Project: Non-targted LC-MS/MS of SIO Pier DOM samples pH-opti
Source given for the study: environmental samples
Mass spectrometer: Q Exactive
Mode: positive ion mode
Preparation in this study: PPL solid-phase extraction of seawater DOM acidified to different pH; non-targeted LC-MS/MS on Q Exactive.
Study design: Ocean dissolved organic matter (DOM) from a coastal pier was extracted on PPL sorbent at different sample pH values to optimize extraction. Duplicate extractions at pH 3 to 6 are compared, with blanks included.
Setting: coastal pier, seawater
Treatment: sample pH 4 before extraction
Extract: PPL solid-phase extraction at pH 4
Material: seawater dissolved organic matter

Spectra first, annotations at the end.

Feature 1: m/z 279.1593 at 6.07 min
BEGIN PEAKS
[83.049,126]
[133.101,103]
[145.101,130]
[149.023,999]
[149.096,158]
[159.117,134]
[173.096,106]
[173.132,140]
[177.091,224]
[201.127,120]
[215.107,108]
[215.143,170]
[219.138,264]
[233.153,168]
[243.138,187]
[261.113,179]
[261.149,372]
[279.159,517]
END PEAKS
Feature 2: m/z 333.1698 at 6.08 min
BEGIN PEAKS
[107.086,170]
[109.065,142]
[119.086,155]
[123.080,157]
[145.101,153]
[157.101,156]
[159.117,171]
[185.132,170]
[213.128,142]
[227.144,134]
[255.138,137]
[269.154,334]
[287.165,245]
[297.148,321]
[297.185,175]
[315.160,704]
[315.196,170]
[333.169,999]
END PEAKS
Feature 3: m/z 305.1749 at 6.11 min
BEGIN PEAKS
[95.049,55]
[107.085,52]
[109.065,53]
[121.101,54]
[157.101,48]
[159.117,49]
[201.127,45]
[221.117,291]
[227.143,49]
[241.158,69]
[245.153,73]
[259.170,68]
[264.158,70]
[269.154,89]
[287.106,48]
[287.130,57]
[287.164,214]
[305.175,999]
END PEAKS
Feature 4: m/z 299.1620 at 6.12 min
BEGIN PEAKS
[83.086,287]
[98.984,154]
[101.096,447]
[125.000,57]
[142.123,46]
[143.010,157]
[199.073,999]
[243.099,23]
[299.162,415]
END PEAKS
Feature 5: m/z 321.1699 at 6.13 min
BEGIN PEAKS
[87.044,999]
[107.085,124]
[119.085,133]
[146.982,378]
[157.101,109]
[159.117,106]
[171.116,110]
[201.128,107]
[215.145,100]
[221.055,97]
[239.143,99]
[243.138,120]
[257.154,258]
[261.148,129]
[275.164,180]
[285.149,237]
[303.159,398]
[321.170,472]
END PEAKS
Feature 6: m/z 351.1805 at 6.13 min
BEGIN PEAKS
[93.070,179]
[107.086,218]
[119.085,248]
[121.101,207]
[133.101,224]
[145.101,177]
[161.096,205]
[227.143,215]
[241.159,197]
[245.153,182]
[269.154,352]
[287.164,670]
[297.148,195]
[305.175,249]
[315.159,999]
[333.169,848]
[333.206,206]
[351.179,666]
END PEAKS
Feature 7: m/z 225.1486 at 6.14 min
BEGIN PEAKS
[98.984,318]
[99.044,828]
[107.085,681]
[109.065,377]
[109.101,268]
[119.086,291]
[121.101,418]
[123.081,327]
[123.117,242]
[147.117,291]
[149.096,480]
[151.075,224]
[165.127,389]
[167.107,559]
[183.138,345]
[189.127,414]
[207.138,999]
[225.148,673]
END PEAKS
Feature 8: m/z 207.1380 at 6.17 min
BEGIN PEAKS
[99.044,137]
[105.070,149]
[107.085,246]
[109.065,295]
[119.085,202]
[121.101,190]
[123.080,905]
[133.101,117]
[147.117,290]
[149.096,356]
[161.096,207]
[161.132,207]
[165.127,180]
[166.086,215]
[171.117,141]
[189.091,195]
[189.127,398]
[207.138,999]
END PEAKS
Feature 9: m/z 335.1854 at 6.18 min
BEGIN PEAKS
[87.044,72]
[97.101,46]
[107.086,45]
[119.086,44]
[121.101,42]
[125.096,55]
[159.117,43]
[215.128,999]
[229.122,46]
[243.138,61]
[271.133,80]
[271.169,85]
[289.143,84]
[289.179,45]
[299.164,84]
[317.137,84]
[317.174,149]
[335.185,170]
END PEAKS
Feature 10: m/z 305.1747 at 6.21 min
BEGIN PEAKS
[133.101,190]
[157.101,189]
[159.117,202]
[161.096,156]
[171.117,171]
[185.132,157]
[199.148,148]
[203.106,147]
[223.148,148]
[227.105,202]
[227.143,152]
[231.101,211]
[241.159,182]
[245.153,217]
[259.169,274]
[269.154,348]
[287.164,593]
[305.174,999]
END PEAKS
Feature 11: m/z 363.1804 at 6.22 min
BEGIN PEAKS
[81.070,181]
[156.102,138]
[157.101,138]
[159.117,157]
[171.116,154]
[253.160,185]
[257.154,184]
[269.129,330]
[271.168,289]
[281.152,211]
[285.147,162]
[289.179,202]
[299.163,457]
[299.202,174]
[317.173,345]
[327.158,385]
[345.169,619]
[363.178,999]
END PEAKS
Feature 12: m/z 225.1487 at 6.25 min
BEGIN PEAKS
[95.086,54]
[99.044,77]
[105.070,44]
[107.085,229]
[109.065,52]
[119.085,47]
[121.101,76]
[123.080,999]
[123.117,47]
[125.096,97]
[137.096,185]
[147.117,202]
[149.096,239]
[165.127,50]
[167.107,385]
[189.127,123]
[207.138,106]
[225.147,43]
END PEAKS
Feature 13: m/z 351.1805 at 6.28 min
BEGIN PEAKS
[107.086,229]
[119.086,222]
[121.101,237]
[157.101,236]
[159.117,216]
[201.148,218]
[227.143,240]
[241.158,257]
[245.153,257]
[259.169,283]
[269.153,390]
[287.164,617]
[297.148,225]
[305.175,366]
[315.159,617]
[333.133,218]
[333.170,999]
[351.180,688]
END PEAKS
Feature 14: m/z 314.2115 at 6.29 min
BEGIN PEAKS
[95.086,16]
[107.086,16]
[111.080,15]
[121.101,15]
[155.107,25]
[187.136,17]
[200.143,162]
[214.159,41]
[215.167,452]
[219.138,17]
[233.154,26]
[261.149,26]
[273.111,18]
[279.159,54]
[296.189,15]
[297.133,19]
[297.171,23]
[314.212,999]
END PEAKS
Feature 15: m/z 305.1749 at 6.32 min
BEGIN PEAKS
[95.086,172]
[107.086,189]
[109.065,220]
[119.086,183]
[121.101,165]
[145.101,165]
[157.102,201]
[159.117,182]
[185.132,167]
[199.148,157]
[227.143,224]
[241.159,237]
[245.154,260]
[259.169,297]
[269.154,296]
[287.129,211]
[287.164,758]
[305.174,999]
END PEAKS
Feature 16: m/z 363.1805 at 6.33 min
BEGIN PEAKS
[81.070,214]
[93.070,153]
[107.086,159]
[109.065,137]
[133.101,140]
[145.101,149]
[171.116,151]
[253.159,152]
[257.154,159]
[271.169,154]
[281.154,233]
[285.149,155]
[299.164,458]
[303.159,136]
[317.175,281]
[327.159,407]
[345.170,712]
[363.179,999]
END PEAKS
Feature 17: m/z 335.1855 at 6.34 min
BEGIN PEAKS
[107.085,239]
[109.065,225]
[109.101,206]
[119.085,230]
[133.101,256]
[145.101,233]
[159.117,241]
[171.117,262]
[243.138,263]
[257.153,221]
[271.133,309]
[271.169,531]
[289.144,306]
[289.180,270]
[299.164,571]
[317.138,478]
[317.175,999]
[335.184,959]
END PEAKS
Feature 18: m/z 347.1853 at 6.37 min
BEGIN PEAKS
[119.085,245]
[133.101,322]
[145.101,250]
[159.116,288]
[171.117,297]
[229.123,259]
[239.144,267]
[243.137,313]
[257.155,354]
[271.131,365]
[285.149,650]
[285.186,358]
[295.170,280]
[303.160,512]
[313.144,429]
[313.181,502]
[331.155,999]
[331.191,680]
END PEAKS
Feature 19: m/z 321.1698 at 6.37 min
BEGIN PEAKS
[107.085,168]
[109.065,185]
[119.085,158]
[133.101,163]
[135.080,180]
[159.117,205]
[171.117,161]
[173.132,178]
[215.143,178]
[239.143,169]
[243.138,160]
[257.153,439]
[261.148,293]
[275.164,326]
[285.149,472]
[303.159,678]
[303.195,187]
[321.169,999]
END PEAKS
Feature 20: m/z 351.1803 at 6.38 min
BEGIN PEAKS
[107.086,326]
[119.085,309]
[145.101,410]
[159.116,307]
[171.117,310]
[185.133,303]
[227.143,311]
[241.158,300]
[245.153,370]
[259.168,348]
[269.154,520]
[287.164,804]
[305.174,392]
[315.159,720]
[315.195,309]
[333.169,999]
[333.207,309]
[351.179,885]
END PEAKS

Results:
1 (279.1593): C16H23O4+; most likely C16H22O4 as [M+H]+. No structure assigned.
Fragment ions: m/z 83.049 C5H7O+ | m/z 133.101 C10H13+ | m/z 145.101 C11H13+ | m/z 149.023 C8H5O3+ | m/z 149.096 C10H13O+ | m/z 159.117 C12H15+ | m/z 173.096 C12H13O+ | m/z 173.132 C13H17+ | m/z 177.091 C11H13O2+ | m/z 201.127 C14H17O+ loss of C2H6O3 | m/z 215.107 C14H15O2+ loss of C2H8O2 | m/z 215.143 C15H19O+ loss of CH2O2 + H2O | m/z 219.138 C14H19O2+ loss of C2H4O2 | m/z 233.153 C15H21O2+ loss of CH2O2 | m/z 243.138 C16H19O2+ loss of 2 H2O | m/z 261.149 C16H21O3+ loss of H2O | m/z 279.159 C16H23O4+ precursor
Ranked candidates for C16H22O4 [M+H]+: Dibutyl phthalate, CCCCOC(=O)c1ccccc1C(=O)OCCCC 0.16 | something else 0.84
2 (333.1698): Composition C19H25O5+; not identified further. (p = 1.00).
Fragment ions: m/z 107.086 C8H11+ | m/z 109.065 C7H9O+ | m/z 119.086 C9H11+ | m/z 123.080 C8H11O+ | m/z 145.101 C11H13+ | m/z 157.101 C12H13+ | m/z 159.117 C12H15+ | m/z 185.132 C14H17+ | m/z 213.128 C15H17O+ | m/z 255.138 C17H19O2+ loss of C2H6O3 | m/z 269.154 C18H21O2+ loss of CH2O2 + H2O | m/z 287.165 C18H23O3+ loss of CH2O2 | m/z 297.148 C19H21O3+ loss of 2 H2O | m/z 315.160 C19H23O4+ loss of H2O | m/z 333.169 C19H25O5+ precursor
3 (305.1749): Composition C18H25O4+; not identified further.
Fragment ions: m/z 95.049 C6H7O+ | m/z 107.085 C8H11+ | m/z 109.065 C7H9O+ | m/z 121.101 C9H13+ | m/z 157.101 C12H13+ | m/z 159.117 C12H15+ | m/z 201.127 C14H17O+ | m/z 221.117 C13H17O3+ loss of C5H8O | m/z 227.143 C16H19O+ loss of C2H6O3 | m/z 241.158 C17H21O+ loss of CH2O2 + H2O | m/z 245.153 C16H21O2+ loss of C2H4O2 | m/z 259.170 C17H23O2+ loss of CH2O2 | m/z 269.154 C18H21O2+ loss of 2 H2O | m/z 287.164 C18H23O3+ loss of H2O | m/z 305.175 C18H25O4+ precursor
4 (299.1620): Formula C12H27O6P, ion [M+H]+. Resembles Bis(2-butoxyethyl) hydrogen phosphate (CCCCOCCOP(=O)(O)OCCOCCCC) but not peak for peak; possibly an isomer.
Fragment ions: m/z 83.086 C6H11+ | m/z 98.984 H4O4P+ | m/z 101.096 C6H13O+ | m/z 143.010 C2H8O5P+ | m/z 199.073 C6H16O5P+ | m/z 243.099 C8H20O6P+ loss of C4H8 | m/z 299.162 C12H28O6P+ precursor
5 (321.1699): Composition C18H25O5+; not identified further. (p = 0.98).
Fragment ions: m/z 87.044 C4H7O2+ | m/z 107.085 C8H11+ | m/z 119.085 C9H11+ | m/z 157.101 C12H13+ | m/z 159.117 C12H15+ | m/z 171.116 C13H15+ | m/z 201.128 C14H17O+ | m/z 239.143 C17H19O+ loss of CH6O4 | m/z 243.138 C16H19O2+ loss of C2H6O3 | m/z 257.154 C17H21O2+ loss of CH2O2 + H2O | m/z 261.148 C16H21O3+ loss of C2H4O2 | m/z 275.164 C17H23O3+ loss of CH2O2 | m/z 285.149 C18H21O3+ loss of 2 H2O | m/z 303.159 C18H23O4+ loss of H2O | m/z 321.170 C18H25O5+ precursor
6 (351.1805): C19H27O6+; most likely C19H26O6 as [M+H]+. No structure assigned. (p = 0.92).
Fragment ions: m/z 93.070 C7H9+ | m/z 107.086 C8H11+ | m/z 119.085 C9H11+ | m/z 121.101 C9H13+ | m/z 133.101 C10H13+ | m/z 145.101 C11H13+ | m/z 161.096 C11H13O+ | m/z 227.143 C16H19O+ | m/z 241.159 C17H21O+ | m/z 245.153 C16H21O2+ | m/z 269.154 C18H21O2+ loss of CH6O4 | m/z 287.164 C18H23O3+ loss of CH2O2 + H2O | m/z 297.148 C19H21O3+ loss of 3 H2O | m/z 305.175 C18H25O4+ loss of CH2O2 | m/z 315.159 C19H23O4+ loss of 2 H2O | m/z 333.169 C19H25O5+ loss of H2O | m/z 351.179 C19H27O6+ precursor
7 (225.1486): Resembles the [M+H]+ spectrum of Walleminone (C=C1CC(O)C(O)C(C)C(=O)CC2C1CC2(C)C, m/z 253.1798); the precursor differs by -C2H4. So [M+H]+ of C13H20O3. The link is tentative.
Fragment ions: m/z 99.044 C5H7O2+ | m/z 107.085 C8H11+ | m/z 109.065 C7H9O+ | m/z 109.101 C8H13+ | m/z 119.086 C9H11+ | m/z 121.101 C9H13+ | m/z 123.081 C8H11O+ | m/z 123.117 C9H15+ | m/z 147.117 C11H15+ loss of C2H6O3 | m/z 149.096 C10H13O+ loss of C3H8O2 | m/z 151.075 C9H11O2+ loss of C4H10O | m/z 167.107 C10H15O2+ loss of C3H6O | m/z 189.127 C13H17O+ loss of 2 H2O | m/z 207.138 C13H19O2+ loss of H2O | m/z 225.148 C13H21O3+ precursor
8 (207.1380): Composition C13H19O2+; not identified further. Co-elutes with 7, which gives this ion as a fragment: possibly formed in the source.
Fragment ions: m/z 99.044 C5H7O2+ | m/z 105.070 C8H9+ | m/z 107.085 C8H11+ | m/z 109.065 C7H9O+ loss of C6H10O | m/z 119.085 C9H11+ loss of C4H8O2 | m/z 121.101 C9H13+ loss of C4H6O2 | m/z 123.080 C8H11O+ loss of C5H8O | m/z 133.101 C10H13+ loss of C3H6O2 | m/z 147.117 C11H15+ loss of C2H4O2 | m/z 149.096 C10H13O+ loss of C3H6O | m/z 161.096 C11H13O+ loss of C2H6O | m/z 161.132 C12H17+ loss of CH2O2 | m/z 165.127 C11H17O+ loss of C2H2O | m/z 171.117 C13H15+ loss of 2 H2O | m/z 189.127 C13H17O+ loss of H2O | m/z 207.138 C13H19O2+ precursor
9 (335.1854): Composition C19H27O5+; not identified further. (p = 0.96).
Fragment ions: m/z 87.044 C4H7O2+ | m/z 97.101 C7H13+ | m/z 107.086 C8H11+ | m/z 119.086 C9H11+ | m/z 121.101 C9H13+ | m/z 125.096 C8H13O+ | m/z 159.117 C12H15+ | m/z 215.128 C11H19O4+ | m/z 229.122 C15H17O2+ | m/z 243.138 C16H19O2+ loss of C3H8O3 | m/z 271.133 C17H19O3+ loss of C2H8O2 | m/z 271.169 C18H23O2+ loss of CH2O2 + H2O | m/z 289.143 C17H21O4+ loss of C2H6O | m/z 289.179 C18H25O3+ loss of CH2O2 | m/z 299.164 C19H23O3+ loss of 2 H2O | m/z 317.174 C19H25O4+ loss of H2O | m/z 335.185 C19H27O5+ precursor
10 (305.1747): Level 3: related to the [M+H]+ ion of parthenolide, C=C1C(=O)OC2C1CCC(C)=CCCC1(C)OC21, with +C3H4O (+56.0262 Da). So [M+H]+ of C18H24O4. Treat the relationship as a lead only. Co-elutes with 13, which gives this ion as a fragment: possibly formed in the source.
Fragment ions: m/z 133.101 C10H13+ | m/z 157.101 C12H13+ | m/z 159.117 C12H15+ | m/z 161.096 C11H13O+ | m/z 171.117 C13H15+ | m/z 185.132 C14H17+ | m/z 203.106 C13H15O2+ | m/z 227.143 C16H19O+ loss of C2H6O3 | m/z 231.101 C14H15O3+ loss of C4H10O | m/z 241.159 C17H21O+ loss of CH2O2 + H2O | m/z 245.153 C16H21O2+ loss of C2H4O2 | m/z 259.169 C17H23O2+ loss of CH2O2 | m/z 269.154 C18H21O2+ loss of 2 H2O | m/z 287.164 C18H23O3+ loss of H2O | m/z 305.174 C18H25O4+ precursor
11 (363.1804): C20H27O6+; most likely C20H26O6 as [M+H]+. No structure assigned. (p = 0.91).
Fragment ions: m/z 81.070 C6H9+ | m/z 157.101 C12H13+ | m/z 159.117 C12H15+ | m/z 171.116 C13H15+ | m/z 253.160 C18H21O+ | m/z 257.154 C17H21O2+ | m/z 285.147 C18H21O3+ loss of C2H6O3 | m/z 289.179 C18H25O3+ loss of C2H2O3 | m/z 299.163 C19H23O3+ loss of CH2O2 + H2O | m/z 345.169 C20H25O5+ loss of H2O | m/z 363.178 C20H27O6+ precursor
12 (225.1487): Composition C13H21O3+; not identified further.
Fragment ions: m/z 95.086 C7H11+ | m/z 99.044 C5H7O2+ | m/z 105.070 C8H9+ | m/z 107.085 C8H11+ | m/z 109.065 C7H9O+ | m/z 119.085 C9H11+ | m/z 121.101 C9H13+ | m/z 123.080 C8H11O+ | m/z 123.117 C9H15+ | m/z 125.096 C8H13O+ | m/z 137.096 C9H13O+ loss of C4H8O2 | m/z 147.117 C11H15+ loss of C2H6O3 | m/z 149.096 C10H13O+ loss of C3H8O2 | m/z 165.127 C11H17O+ loss of C2H4O2 | m/z 167.107 C10H15O2+ loss of C3H6O | m/z 189.127 C13H17O+ loss of 2 H2O | m/z 207.138 C13H19O2+ loss of H2O | m/z 225.147 C13H21O3+ precursor
13 (351.1805): C19H27O6+; most likely C19H26O6 as [M+H]+. No structure assigned. (p = 0.90).
Fragment ions: m/z 107.086 C8H11+ | m/z 119.086 C9H11+ | m/z 121.101 C9H13+ | m/z 157.101 C12H13+ | m/z 159.117 C12H15+ | m/z 201.148 C11H21O3+ | m/z 227.143 C16H19O+ | m/z 241.158 C17H21O+ | m/z 245.153 C16H21O2+ | m/z 259.169 C17H23O2+ loss of C2H4O4 | m/z 269.153 C18H21O2+ loss of CH6O4 | m/z 287.164 C18H23O3+ loss of CH2O2 + H2O | m/z 297.148 C19H21O3+ loss of 3 H2O | m/z 305.175 C18H25O4+ loss of CH2O2 | m/z 315.159 C19H23O4+ loss of 2 H2O | m/z 333.170 C19H25O5+ loss of H2O | m/z 351.180 C19H27O6+ precursor
14 (314.2115): Composition C20H28NO2+; not identified further. (p = 0.94).
Fragment ions: m/z 155.107 C9H15O2+ | m/z 200.143 C14H18N+ | m/z 214.159 C15H20N+ | m/z 215.167 C15H21N+• | m/z 233.154 C15H21O2+ loss of C5H7N | m/z 314.212 C20H28NO2+ precursor
15 (305.1749): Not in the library, but it fragments like parthenolide (C=C1C(=O)OC2C1CCC(C)=CCCC1(C)OC21) offset by +56.0262 = +C3H4O. So [M+H]+ of C18H24O4. The scaffold is a hypothesis. Co-elutes with 13, which gives this ion as a fragment: possibly formed in the source.
Fragment ions: m/z 95.086 C7H11+ | m/z 107.086 C8H11+ | m/z 109.065 C7H9O+ | m/z 119.086 C9H11+ | m/z 121.101 C9H13+ | m/z 145.101 C11H13+ | m/z 157.102 C12H13+ | m/z 159.117 C12H15+ | m/z 185.132 C14H17+ | m/z 227.143 C16H19O+ loss of C2H6O3 | m/z 241.159 C17H21O+ loss of CH2O2 + H2O | m/z 245.154 C16H21O2+ loss of C2H4O2 | m/z 259.169 C17H23O2+ loss of CH2O2 | m/z 269.154 C18H21O2+ loss of 2 H2O | m/z 287.164 C18H23O3+ loss of H2O | m/z 305.174 C18H25O4+ precursor
16 (363.1805): C20H27O6+; most likely C20H26O6 as [M+H]+. No structure assigned. (p = 0.90).
Fragment ions: m/z 81.070 C6H9+ | m/z 93.070 C7H9+ | m/z 107.086 C8H11+ | m/z 109.065 C7H9O+ | m/z 133.101 C10H13+ | m/z 145.101 C11H13+ | m/z 171.116 C13H15+ | m/z 253.159 C18H21O+ | m/z 257.154 C17H21O2+ | m/z 271.169 C18H23O2+ loss of C2H4O4 | m/z 281.154 C19H21O2+ loss of CH6O4 | m/z 285.149 C18H21O3+ loss of C2H6O3 | m/z 299.164 C19H23O3+ loss of CH2O2 + H2O | m/z 303.159 C18H23O4+ loss of C2H4O2 | m/z 317.175 C19H25O4+ loss of CH2O2 | m/z 327.159 C20H23O4+ loss of 2 H2O | m/z 345.170 C20H25O5+ loss of H2O | m/z 363.179 C20H27O6+ precursor
17 (335.1855): Composition C19H27O5+; not identified further. (p = 1.00).
Fragment ions: m/z 107.085 C8H11+ | m/z 109.065 C7H9O+ | m/z 109.101 C8H13+ | m/z 119.085 C9H11+ | m/z 133.101 C10H13+ | m/z 145.101 C11H13+ | m/z 159.117 C12H15+ | m/z 171.117 C13H15+ | m/z 243.138 C16H19O2+ loss of C3H8O3 | m/z 257.153 C17H21O2+ loss of C2H6O3 | m/z 271.133 C17H19O3+ loss of C2H8O2 | m/z 271.169 C18H23O2+ loss of CH2O2 + H2O | m/z 289.144 C17H21O4+ loss of C2H6O | m/z 289.180 C18H25O3+ loss of CH2O2 | m/z 299.164 C19H23O3+ loss of 2 H2O | m/z 317.175 C19H25O4+ loss of H2O | m/z 335.184 C19H27O5+ precursor
18 (347.1853): Composition C20H27O5+; not identified further.
Fragment ions: m/z 119.085 C9H11+ | m/z 133.101 C10H13+ | m/z 145.101 C11H13+ | m/z 159.116 C12H15+ | m/z 171.117 C13H15+ | m/z 229.123 C15H17O2+ | m/z 239.144 C17H19O+ | m/z 243.137 C16H19O2+ | m/z 285.149 C18H21O3+ loss of C2H6O2 | m/z 285.186 C19H25O2+ loss of CH2O3 | m/z 313.144 C19H21O4+ loss of CH6O | m/z 331.155 C19H23O5+ loss of CH4
19 (321.1698): C18H25O5+; most likely C18H24O5 as [M+H]+. No structure assigned.
Fragment ions: m/z 107.085 C8H11+ | m/z 109.065 C7H9O+ | m/z 119.085 C9H11+ | m/z 133.101 C10H13+ | m/z 135.080 C9H11O+ | m/z 159.117 C12H15+ | m/z 171.117 C13H15+ | m/z 173.132 C13H17+ | m/z 215.143 C15H19O+ | m/z 239.143 C17H19O+ loss of CH6O4 | m/z 243.138 C16H19O2+ loss of C2H6O3 | m/z 257.153 C17H21O2+ loss of CH2O2 + H2O | m/z 261.148 C16H21O3+ loss of C2H4O2 | m/z 275.164 C17H23O3+ loss of CH2O2 | m/z 285.149 C18H21O3+ loss of 2 H2O | m/z 303.159 C18H23O4+ loss of H2O | m/z 321.169 C18H25O5+ precursor
20 (351.1803): C19H27O6+; most likely C19H26O6 as [M+H]+. No structure assigned.
Fragment ions: m/z 107.086 C8H11+ | m/z 119.085 C9H11+ | m/z 145.101 C11H13+ | m/z 159.116 C12H15+ | m/z 171.117 C13H15+ | m/z 185.133 C14H17+ | m/z 227.143 C16H19O+ | m/z 241.158 C17H21O+ | m/z 245.153 C16H21O2+ | m/z 259.168 C17H23O2+ loss of C2H4O4 | m/z 269.154 C18H21O2+ loss of CH6O4 | m/z 287.164 C18H23O3+ loss of CH2O2 + H2O | m/z 305.174 C18H25O4+ loss of CH2O2 | m/z 315.159 C19H23O4+ loss of 2 H2O | m/z 333.169 C19H25O5+ loss of H2O | m/z 351.179 C19H27O6+ precursor
